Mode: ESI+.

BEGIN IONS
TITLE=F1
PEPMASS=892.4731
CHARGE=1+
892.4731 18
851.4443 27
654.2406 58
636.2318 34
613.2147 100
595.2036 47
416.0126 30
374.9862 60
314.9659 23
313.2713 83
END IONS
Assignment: Unassigned. RT = 13.9 min

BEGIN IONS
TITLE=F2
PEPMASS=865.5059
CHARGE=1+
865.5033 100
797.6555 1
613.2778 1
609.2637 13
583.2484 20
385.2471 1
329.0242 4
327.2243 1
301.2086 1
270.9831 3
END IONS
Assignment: Not annotated. RT = 13.7 min

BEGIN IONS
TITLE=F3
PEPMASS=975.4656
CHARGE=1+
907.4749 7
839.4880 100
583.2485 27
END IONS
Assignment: No confident match or formula. RT = 13.8 min

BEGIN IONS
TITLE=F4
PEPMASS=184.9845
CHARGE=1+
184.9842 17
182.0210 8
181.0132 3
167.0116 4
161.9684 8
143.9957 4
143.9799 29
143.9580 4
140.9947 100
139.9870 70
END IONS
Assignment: Unknown. RT = 13.9 min

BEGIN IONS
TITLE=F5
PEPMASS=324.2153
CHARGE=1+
275.8866 10
224.0324 10
222.8395 7
189.0858 6
174.8963 6
149.0220 100 C8H5O3+
145.9596 5
END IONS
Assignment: The ion is C18H30NO4+. Likely class: Benzene and substituted derivatives. RT = 15.0 min

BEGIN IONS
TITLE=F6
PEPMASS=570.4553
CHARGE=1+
570.4547 23 precursor
444.7972 5
371.2245 100 C16H35O9+
323.2590 4
288.8478 5
283.1731 5 C12H27O7+
237.1187 5
192.1932 5
177.1110 24 C8H17O4+
133.0849 56 C6H13O3+
END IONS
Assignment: Ion C29H64NO9+, likely [M+NH4]+ of C29H60O9; structure open. RT = 13.6 min.
Chance of each structure for C29H60O9 [M+NH4]+: CCCCCCCCCCCC(C)OCCOCCOCCOCCOCCOCCOCCOCCO, p=0.23 | CCCCCCCCCCCCCOCCOCCOCCOCCOCCOCCOCCOCCO, p=0.06 | CCCCCCC(CCCCCC)OCCOCCOCCOCCOCCOCCOCCOCCO (in silico), p=0.03 | none of these, p=0.68

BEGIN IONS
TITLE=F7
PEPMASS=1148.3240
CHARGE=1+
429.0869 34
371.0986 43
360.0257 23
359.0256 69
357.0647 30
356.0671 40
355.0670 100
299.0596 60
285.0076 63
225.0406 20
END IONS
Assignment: No confident match or formula. RT = 13.6 min

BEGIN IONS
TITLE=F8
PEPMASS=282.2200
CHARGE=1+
282.2194 100 precursor
211.1336 3 C15H17N+•
210.1256 2 C15H16N+ (C5H12 lost)
134.0955 11 C9H12N+
END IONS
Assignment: Ion C20H28N+, likely [M+H]+ of C20H27N; structure open. RT = 13.6 min.
Chance of each structure for C20H27N [M+H]+: N-phenyl-4-(2,4,4-trimethylpentan-2-yl)aniline, CC(C)(C)CC(C)(C)c1ccc(Nc2ccccc2)cc1, p=0.35 | DBDPA, CC(C)(C)c1ccc(Nc2ccc(C(C)(C)C)cc2)cc1, p=0.10 | 4-(2-methylheptan-2-yl)-N-phenylaniline, CCCCCC(C)(C)c1ccc(Nc2ccccc2)cc1, p=0.06 | none of these, p=0.49

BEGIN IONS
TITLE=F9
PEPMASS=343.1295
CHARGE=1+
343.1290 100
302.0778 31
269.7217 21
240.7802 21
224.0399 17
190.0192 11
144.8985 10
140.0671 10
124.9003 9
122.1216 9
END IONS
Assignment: No annotation. RT = 13.7 min

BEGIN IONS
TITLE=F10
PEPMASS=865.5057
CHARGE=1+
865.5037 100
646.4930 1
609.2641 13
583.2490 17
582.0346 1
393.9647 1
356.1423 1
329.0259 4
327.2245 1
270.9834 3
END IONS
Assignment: Not annotated. RT = 13.8 min

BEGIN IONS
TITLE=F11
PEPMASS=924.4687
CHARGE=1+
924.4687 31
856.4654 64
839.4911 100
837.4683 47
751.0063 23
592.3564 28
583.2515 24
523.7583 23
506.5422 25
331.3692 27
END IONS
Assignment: No confident match or formula. RT = 13.9 min

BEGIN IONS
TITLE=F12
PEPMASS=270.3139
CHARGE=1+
270.3133 100 precursor
241.1394 1
162.9968 1
158.1890 13 C10H24N+
END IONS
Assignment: The ion is C18H40N+. RT = 13.7 min

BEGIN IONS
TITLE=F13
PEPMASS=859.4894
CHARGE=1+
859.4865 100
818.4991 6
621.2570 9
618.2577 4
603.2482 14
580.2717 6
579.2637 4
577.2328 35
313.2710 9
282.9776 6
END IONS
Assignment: No confident match or formula. RT = 13.9 min

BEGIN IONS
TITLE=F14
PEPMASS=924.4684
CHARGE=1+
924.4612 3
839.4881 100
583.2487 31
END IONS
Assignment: No annotation. RT = 13.7 min

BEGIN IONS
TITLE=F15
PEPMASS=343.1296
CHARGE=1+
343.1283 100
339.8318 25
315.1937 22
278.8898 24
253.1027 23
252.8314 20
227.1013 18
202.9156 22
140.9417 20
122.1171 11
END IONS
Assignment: No annotation. RT = 13.6 min

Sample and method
Listed for the study as a whole: Synechococcus, environmental samples
Instrument: Orbitrap Fusion
Preparation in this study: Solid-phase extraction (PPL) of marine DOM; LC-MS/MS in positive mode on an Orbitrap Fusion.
This injection: method: positive mode MS2, Orbitrap Fusion; material: marine DOM (PPL extract)
Data set: DOM Interlab-LCMS 2021 - lab20
MassIVE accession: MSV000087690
